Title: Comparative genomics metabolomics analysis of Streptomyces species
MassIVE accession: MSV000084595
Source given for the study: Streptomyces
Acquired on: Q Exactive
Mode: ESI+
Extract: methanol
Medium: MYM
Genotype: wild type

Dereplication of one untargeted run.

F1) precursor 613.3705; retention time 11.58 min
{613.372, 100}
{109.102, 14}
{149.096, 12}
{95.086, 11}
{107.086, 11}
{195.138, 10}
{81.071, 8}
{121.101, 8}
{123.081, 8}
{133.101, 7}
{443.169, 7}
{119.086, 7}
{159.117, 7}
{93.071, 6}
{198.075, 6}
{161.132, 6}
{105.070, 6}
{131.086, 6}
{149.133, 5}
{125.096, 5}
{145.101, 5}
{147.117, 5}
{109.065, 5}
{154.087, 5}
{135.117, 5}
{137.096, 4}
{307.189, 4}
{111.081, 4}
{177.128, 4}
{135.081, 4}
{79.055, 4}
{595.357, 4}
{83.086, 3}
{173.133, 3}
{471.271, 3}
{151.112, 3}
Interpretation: Best ion formula, uncertain: C36H53O8+. (p = 0.78).
Fragment ions: 613.372 C36H53O8+ (precursor); 195.138 C12H19O2+; 177.128 C12H17O+; 173.133 C13H17+; 161.132 C12H17+; 159.117 C12H15+; 151.112 C10H15O+; 149.133 C11H17+; 149.096 C10H13O+; 147.117 C11H15+; 145.101 C11H13+; 137.096 C9H13O+; 135.117 C10H15+; 135.081 C9H11O+; 133.101 C10H13+; 131.086 C10H11+; 125.096 C8H13O+; 123.081 C8H11O+; 121.101 C9H13+; 119.086 C9H11+; 111.081 C7H11O+; 109.102 C8H13+; 109.065 C7H9O+; 107.086 C8H11+; 105.070 C8H9+; 95.086 C7H11+; 93.071 C7H9+; 83.086 C6H11+; 81.071 C6H9+; 79.055 C6H7+

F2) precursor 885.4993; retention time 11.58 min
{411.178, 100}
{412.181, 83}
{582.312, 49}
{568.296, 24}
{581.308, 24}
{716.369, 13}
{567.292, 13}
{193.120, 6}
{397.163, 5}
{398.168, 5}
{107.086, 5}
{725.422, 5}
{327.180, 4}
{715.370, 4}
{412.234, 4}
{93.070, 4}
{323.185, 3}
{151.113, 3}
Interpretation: Not annotated.

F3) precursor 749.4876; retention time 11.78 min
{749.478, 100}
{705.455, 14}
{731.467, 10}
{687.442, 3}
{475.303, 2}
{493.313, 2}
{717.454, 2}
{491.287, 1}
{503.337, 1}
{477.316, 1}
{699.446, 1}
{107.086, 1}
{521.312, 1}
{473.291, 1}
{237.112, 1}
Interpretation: No confident match or formula.

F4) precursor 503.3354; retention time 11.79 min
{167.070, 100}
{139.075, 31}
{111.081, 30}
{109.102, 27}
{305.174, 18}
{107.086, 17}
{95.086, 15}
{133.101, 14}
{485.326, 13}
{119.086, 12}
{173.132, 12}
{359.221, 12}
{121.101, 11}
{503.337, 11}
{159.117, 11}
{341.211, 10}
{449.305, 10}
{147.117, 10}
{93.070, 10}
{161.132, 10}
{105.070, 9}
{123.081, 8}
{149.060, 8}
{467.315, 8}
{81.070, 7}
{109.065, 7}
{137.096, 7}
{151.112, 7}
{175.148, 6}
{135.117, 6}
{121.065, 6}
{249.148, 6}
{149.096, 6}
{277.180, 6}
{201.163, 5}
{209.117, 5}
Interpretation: Best ion formula, uncertain: C30H47O6+. This ion alone may not settle the call. (p = 0.76).
Fragment ions: 503.337 C30H47O6+ (precursor); 485.326 C30H45O5+ (H2O lost); 467.315 C30H43O4+ (2 H2O lost); 449.305 C30H41O3+ (3 H2O lost); 359.221 C22H31O4+; 341.211 C22H29O3+; 305.174 C18H25O4+; 277.180 C17H25O3+; 249.148 C15H21O3+; 209.117 C12H17O3+; 201.163 C15H21+; 175.148 C13H19+; 173.132 C13H17+; 167.070 C9H11O3+; 161.132 C12H17+; 159.117 C12H15+; 151.112 C10H15O+; 149.096 C10H13O+; 149.060 C9H9O2+; 147.117 C11H15+; 139.075 C8H11O2+; 137.096 C9H13O+; 135.117 C10H15+; 133.101 C10H13+; 123.081 C8H11O+; 121.101 C9H13+; 121.065 C8H9O+; 119.086 C9H11+; 111.081 C7H11O+; 109.102 C8H13+; 109.065 C7H9O+; 107.086 C8H11+; 105.070 C8H9+; 95.086 C7H11+; 93.070 C7H9+; 81.070 C6H9+

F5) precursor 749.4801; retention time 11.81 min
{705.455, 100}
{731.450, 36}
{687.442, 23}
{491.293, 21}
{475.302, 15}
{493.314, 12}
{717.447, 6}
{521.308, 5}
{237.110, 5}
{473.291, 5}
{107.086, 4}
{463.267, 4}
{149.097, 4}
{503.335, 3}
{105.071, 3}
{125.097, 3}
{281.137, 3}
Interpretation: Unassigned.

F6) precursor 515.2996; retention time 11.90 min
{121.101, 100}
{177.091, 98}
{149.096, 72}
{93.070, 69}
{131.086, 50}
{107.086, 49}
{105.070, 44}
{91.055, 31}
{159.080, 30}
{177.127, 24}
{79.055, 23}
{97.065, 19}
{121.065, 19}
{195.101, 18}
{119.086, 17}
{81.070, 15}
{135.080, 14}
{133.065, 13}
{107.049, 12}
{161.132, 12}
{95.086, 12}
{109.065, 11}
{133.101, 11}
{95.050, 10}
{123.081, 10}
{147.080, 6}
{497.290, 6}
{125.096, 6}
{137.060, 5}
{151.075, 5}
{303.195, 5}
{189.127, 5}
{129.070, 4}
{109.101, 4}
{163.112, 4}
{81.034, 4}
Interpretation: The ion is C30H43O7+. (p = 1.00).
Fragment ions: 497.290 C30H41O6+ (H2O lost); 303.195 C19H27O3+; 195.101 C11H15O3+; 189.127 C13H17O+; 177.127 C12H17O+; 177.091 C11H13O2+; 163.112 C11H15O+; 161.132 C12H17+; 159.080 C11H11O+; 151.075 C9H11O2+; 149.096 C10H13O+; 147.080 C10H11O+; 137.060 C8H9O2+; 135.080 C9H11O+; 133.101 C10H13+; 133.065 C9H9O+; 131.086 C10H11+; 129.070 C10H9+; 125.096 C8H13O+; 123.081 C8H11O+; 121.101 C9H13+; 121.065 C8H9O+; 119.086 C9H11+; 109.101 C8H13+; 109.065 C7H9O+; 107.086 C8H11+; 107.049 C7H7O+; 105.070 C8H9+; 97.065 C6H9O+; 95.086 C7H11+; 95.050 C6H7O+; 93.070 C7H9+; 91.055 C7H7+; 81.070 C6H9+; 81.034 C5H5O+; 79.055 C6H7+

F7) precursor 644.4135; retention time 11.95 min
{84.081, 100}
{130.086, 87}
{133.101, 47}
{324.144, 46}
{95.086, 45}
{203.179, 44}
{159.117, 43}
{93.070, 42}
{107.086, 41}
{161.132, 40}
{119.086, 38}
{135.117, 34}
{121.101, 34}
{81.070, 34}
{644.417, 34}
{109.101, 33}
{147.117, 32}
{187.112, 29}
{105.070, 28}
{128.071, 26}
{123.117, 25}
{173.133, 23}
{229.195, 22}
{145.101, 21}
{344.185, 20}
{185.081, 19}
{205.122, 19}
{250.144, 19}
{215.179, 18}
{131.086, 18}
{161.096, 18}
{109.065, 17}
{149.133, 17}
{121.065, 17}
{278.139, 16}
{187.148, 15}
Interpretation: The ion is C37H58NO8+. (p = 0.98).
Fragment ions: 644.417 C37H58NO8+ (precursor); 344.185 C20H26NO4+; 324.144 C16H22NO6+; 278.139 C15H20NO4+; 250.144 C14H20NO3+; 229.195 C17H25+; 215.179 C16H23+; 205.122 C13H17O2+; 203.179 C15H23+; 187.148 C14H19+; 187.112 C13H15O+; 185.081 C9H13O4+; 173.133 C13H17+; 161.132 C12H17+; 161.096 C11H13O+; 159.117 C12H15+; 149.133 C11H17+; 147.117 C11H15+; 145.101 C11H13+; 135.117 C10H15+; 133.101 C10H13+; 131.086 C10H11+; 130.086 C6H12NO2+; 128.071 C6H10NO2+; 123.117 C9H15+; 121.101 C9H13+; 121.065 C8H9O+; 119.086 C9H11+; 109.101 C8H13+; 109.065 C7H9O+; 107.086 C8H11+; 105.070 C8H9+; 95.086 C7H11+; 93.070 C7H9+; 84.081 C5H10N+; 81.070 C6H9+

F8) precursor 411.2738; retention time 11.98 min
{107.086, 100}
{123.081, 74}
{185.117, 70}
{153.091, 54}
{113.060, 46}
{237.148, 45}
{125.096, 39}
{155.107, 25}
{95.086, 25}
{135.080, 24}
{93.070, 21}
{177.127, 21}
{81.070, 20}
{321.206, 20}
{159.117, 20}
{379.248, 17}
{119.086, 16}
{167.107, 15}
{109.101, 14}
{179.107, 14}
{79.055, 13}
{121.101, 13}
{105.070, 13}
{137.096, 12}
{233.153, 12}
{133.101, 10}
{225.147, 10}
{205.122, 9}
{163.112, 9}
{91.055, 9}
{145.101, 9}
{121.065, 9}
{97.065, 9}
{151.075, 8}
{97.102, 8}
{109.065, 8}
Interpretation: Best ion formula, uncertain: C23H39O6+. (p = 0.77).
Fragment ions: 379.248 C22H35O5+ (CH4O lost); 321.206 C19H29O4+ (C4H10O2 lost); 237.148 C14H21O3+; 233.153 C15H21O2+; 205.122 C13H17O2+; 185.117 C10H17O3+; 179.107 C11H15O2+; 177.127 C12H17O+; 167.107 C10H15O2+; 163.112 C11H15O+; 159.117 C12H15+; 155.107 C9H15O2+; 153.091 C9H13O2+; 151.075 C9H11O2+; 145.101 C11H13+; 137.096 C9H13O+; 135.080 C9H11O+; 133.101 C10H13+; 125.096 C8H13O+; 123.081 C8H11O+; 121.101 C9H13+; 121.065 C8H9O+; 119.086 C9H11+; 113.060 C6H9O2+; 109.101 C8H13+; 109.065 C7H9O+; 107.086 C8H11+; 105.070 C8H9+; 97.102 C7H13+; 97.065 C6H9O+; 95.086 C7H11+; 93.070 C7H9+; 91.055 C7H7+; 81.070 C6H9+; 79.055 C6H7+

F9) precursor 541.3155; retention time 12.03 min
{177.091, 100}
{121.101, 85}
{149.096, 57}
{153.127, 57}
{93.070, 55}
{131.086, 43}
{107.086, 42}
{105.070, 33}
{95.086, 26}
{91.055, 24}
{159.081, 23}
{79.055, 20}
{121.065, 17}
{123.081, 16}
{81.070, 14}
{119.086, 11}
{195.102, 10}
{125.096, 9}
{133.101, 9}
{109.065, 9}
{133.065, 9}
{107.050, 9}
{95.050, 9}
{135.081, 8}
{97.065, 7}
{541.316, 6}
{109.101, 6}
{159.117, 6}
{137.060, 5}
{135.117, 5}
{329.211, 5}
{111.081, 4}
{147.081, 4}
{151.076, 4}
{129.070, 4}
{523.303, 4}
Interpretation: Best ion formula, uncertain: C32H45O7+. (p = 0.86).
Fragment ions: 541.316 C32H45O7+ (precursor); 329.211 C21H29O3+; 195.102 C11H15O3+; 177.091 C11H13O2+; 159.117 C12H15+; 159.081 C11H11O+; 153.127 C10H17O+; 149.096 C10H13O+; 147.081 C10H11O+; 137.060 C8H9O2+; 135.117 C10H15+; 135.081 C9H11O+; 133.101 C10H13+; 133.065 C9H9O+; 131.086 C10H11+; 125.096 C8H13O+; 123.081 C8H11O+; 121.101 C9H13+; 121.065 C8H9O+; 119.086 C9H11+; 111.081 C7H11O+; 109.101 C8H13+; 109.065 C7H9O+; 107.086 C8H11+; 107.050 C7H7O+; 105.070 C8H9+; 97.065 C6H9O+; 95.086 C7H11+; 95.050 C6H7O+; 93.070 C7H9+; 91.055 C7H7+; 81.070 C6H9+; 79.055 C6H7+

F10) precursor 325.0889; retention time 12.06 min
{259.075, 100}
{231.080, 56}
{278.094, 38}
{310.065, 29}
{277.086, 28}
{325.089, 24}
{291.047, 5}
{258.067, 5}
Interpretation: Level 4: C19H17O3S+.
Fragment ions: 325.089 C19H17O3S+ (precursor); 310.065 C18H14O3S+•; 291.047 C18H11O2S+ (CH6O lost); 278.094 C18H14O3+•; 277.086 C18H13O3+ (CH4S lost); 259.075 C18H11O2+ (CH6OS lost); 231.080 C17H11O+ (C2H6O2S lost)

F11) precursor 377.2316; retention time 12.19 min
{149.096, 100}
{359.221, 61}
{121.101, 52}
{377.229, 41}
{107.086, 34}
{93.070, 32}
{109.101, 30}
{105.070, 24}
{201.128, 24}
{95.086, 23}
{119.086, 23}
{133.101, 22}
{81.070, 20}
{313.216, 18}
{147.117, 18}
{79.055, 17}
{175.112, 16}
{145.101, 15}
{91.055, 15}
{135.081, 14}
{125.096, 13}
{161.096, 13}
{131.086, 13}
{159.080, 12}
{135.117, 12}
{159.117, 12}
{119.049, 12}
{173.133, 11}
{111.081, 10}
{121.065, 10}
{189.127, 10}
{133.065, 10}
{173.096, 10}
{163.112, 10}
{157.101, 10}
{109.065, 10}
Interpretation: C22H33O5+; most likely C22H32O5 as [M+H]+. No structure assigned. (p = 0.84).
Fragment ions: 377.229 C22H33O5+ (precursor); 359.221 C22H31O4+ (H2O lost); 313.216 C21H29O2+ (CH2O2 + H2O lost); 201.128 C14H17O+; 189.127 C13H17O+; 175.112 C12H15O+; 173.133 C13H17+; 173.096 C12H13O+; 163.112 C11H15O+; 161.096 C11H13O+; 159.117 C12H15+; 159.080 C11H11O+; 157.101 C12H13+; 149.096 C10H13O+; 147.117 C11H15+; 145.101 C11H13+; 135.117 C10H15+; 135.081 C9H11O+; 133.101 C10H13+; 133.065 C9H9O+; 131.086 C10H11+; 125.096 C8H13O+; 121.101 C9H13+; 121.065 C8H9O+; 119.086 C9H11+; 119.049 C8H7O+; 111.081 C7H11O+; 109.101 C8H13+; 109.065 C7H9O+; 107.086 C8H11+; 105.070 C8H9+; 95.086 C7H11+; 93.070 C7H9+; 91.055 C7H7+; 81.070 C6H9+; 79.055 C6H7+

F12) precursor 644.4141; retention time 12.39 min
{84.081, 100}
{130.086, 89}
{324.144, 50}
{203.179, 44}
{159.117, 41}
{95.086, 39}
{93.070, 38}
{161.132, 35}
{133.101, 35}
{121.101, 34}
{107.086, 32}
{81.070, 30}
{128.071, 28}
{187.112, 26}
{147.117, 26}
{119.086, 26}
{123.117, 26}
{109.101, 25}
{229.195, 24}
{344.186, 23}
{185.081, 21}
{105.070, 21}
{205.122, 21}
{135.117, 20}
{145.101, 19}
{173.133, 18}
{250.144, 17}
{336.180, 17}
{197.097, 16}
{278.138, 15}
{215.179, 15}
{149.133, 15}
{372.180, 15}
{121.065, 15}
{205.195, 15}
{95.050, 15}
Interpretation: The ion is C37H58NO8+. (p = 0.98).
Fragment ions: 372.180 C21H26NO5+; 344.186 C20H26NO4+; 336.180 C18H26NO5+; 324.144 C16H22NO6+; 278.138 C15H20NO4+; 250.144 C14H20NO3+; 229.195 C17H25+; 215.179 C16H23+; 205.195 C15H25+; 205.122 C13H17O2+; 203.179 C15H23+; 197.097 C14H13O+; 187.112 C13H15O+; 185.081 C9H13O4+; 173.133 C13H17+; 161.132 C12H17+; 159.117 C12H15+; 149.133 C11H17+; 147.117 C11H15+; 145.101 C11H13+; 135.117 C10H15+; 133.101 C10H13+; 130.086 C6H12NO2+; 128.071 C6H10NO2+; 123.117 C9H15+; 121.101 C9H13+; 121.065 C8H9O+; 119.086 C9H11+; 109.101 C8H13+; 107.086 C8H11+; 105.070 C8H9+; 95.086 C7H11+; 95.050 C6H7O+; 93.070 C7H9+; 84.081 C5H10N+; 81.070 C6H9+

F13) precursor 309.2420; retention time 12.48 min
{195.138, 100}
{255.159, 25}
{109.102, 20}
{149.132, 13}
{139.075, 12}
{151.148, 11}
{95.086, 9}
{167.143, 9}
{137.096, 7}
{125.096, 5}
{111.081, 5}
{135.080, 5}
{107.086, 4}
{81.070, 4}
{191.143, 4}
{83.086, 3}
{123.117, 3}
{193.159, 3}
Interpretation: The ion is C19H33O3+. (p = 0.93).
Fragment ions: 195.138 C12H19O2+; 167.143 C11H19O+; 151.148 C11H19+; 149.132 C11H17+; 139.075 C8H11O2+; 137.096 C9H13O+; 135.080 C9H11O+; 125.096 C8H13O+; 111.081 C7H11O+; 109.102 C8H13+; 107.086 C8H11+; 95.086 C7H11+

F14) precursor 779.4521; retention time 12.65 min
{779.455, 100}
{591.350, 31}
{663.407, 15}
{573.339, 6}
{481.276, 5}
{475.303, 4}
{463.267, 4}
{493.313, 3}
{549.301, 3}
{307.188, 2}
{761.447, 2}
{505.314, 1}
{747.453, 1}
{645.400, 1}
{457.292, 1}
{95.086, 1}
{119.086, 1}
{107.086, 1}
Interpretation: Not annotated.

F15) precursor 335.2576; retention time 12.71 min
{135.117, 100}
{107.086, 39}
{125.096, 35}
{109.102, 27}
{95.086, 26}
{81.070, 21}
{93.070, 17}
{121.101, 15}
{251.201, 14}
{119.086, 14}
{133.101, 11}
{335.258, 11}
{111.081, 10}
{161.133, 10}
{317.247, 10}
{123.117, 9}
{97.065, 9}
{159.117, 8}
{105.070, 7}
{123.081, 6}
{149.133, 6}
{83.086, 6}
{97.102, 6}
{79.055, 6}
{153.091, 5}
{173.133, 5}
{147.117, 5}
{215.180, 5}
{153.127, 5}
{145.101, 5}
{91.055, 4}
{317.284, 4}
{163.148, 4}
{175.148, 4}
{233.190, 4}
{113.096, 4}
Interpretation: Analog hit: FA 18:3;O | [M+H-H2O]+ | delta +58.0419 | +C3H6O. Ion formula C21H35O3+. The link is tentative.
Fragment ions: 335.258 C21H35O3+ (precursor); 233.190 C16H25O+; 175.148 C13H19+; 163.148 C12H19+; 161.133 C12H17+; 159.117 C12H15+; 153.127 C10H17O+; 153.091 C9H13O2+; 149.133 C11H17+; 147.117 C11H15+; 145.101 C11H13+; 135.117 C10H15+; 133.101 C10H13+; 125.096 C8H13O+; 123.117 C9H15+; 123.081 C8H11O+; 121.101 C9H13+; 119.086 C9H11+; 113.096 C7H13O+; 111.081 C7H11O+; 109.102 C8H13+; 107.086 C8H11+; 105.070 C8H9+; 97.102 C7H13+; 97.065 C6H9O+; 95.086 C7H11+; 93.070 C7H9+; 91.055 C7H7+; 83.086 C6H11+; 81.070 C6H9+; 79.055 C6H7+

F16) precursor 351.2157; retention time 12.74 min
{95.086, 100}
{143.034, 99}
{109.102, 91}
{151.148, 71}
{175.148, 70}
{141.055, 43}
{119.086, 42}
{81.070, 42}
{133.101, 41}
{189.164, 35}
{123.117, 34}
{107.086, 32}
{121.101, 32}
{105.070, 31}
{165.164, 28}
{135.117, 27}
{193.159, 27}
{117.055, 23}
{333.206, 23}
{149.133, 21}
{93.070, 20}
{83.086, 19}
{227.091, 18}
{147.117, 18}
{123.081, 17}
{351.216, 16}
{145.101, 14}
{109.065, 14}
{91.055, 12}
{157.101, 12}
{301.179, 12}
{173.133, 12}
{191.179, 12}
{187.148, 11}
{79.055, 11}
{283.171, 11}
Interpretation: The ion is C20H31O5+. (p = 1.00).
Fragment ions: 351.216 C20H31O5+ (precursor); 333.206 C20H29O4+ (H2O lost); 283.171 C19H23O2+ (CH8O3 lost); 227.091 C11H15O5+; 193.159 C13H21O+; 191.179 C14H23+; 189.164 C14H21+; 187.148 C14H19+; 175.148 C13H19+; 173.133 C13H17+; 165.164 C12H21+; 157.101 C12H13+; 151.148 C11H19+; 149.133 C11H17+; 147.117 C11H15+; 145.101 C11H13+; 143.034 C6H7O4+; 141.055 C7H9O3+; 135.117 C10H15+; 133.101 C10H13+; 123.117 C9H15+; 123.081 C8H11O+; 121.101 C9H13+; 119.086 C9H11+; 117.055 C5H9O3+; 109.102 C8H13+; 109.065 C7H9O+; 107.086 C8H11+; 105.070 C8H9+; 95.086 C7H11+; 93.070 C7H9+; 91.055 C7H7+; 83.086 C6H11+; 81.070 C6H9+; 79.055 C6H7+

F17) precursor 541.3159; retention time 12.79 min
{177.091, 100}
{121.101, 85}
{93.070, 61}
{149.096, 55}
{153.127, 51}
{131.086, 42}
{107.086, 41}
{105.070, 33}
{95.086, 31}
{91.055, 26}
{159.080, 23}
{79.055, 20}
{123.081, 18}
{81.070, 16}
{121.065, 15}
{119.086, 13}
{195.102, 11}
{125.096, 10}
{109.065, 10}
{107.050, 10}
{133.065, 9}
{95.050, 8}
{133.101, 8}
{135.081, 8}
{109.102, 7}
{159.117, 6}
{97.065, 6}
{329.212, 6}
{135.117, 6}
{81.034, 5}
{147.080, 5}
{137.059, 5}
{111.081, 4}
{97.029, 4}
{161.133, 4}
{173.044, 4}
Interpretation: Best ion formula, uncertain: C32H45O7+. (p = 0.86).
Fragment ions: 329.212 C21H29O3+; 195.102 C11H15O3+; 177.091 C11H13O2+; 159.117 C12H15+; 159.080 C11H11O+; 153.127 C10H17O+; 149.096 C10H13O+; 147.080 C10H11O+; 137.059 C8H9O2+; 135.117 C10H15+; 135.081 C9H11O+; 133.101 C10H13+; 133.065 C9H9O+; 131.086 C10H11+; 125.096 C8H13O+; 123.081 C8H11O+; 121.101 C9H13+; 121.065 C8H9O+; 119.086 C9H11+; 109.102 C8H13+; 109.065 C7H9O+; 107.086 C8H11+; 107.050 C7H7O+; 105.070 C8H9+; 97.065 C6H9O+; 95.086 C7H11+; 95.050 C6H7O+; 93.070 C7H9+; 91.055 C7H7+; 81.070 C6H9+; 81.034 C5H5O+; 79.055 C6H7+

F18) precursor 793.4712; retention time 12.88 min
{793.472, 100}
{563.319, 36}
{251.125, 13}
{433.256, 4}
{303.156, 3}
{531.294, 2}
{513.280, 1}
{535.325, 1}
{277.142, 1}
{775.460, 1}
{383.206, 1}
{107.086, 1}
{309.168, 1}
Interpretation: C41H70NaO13+; most likely C41H70O13 as [M+Na]+. No structure assigned. (p = 0.97).
Fragment ions: 793.472 C41H70NaO13+ (precursor); 563.319 C29H48NaO9+; 531.294 C28H44NaO8+; 433.256 C23H38NaO6+; 251.125 C12H20NaO4+
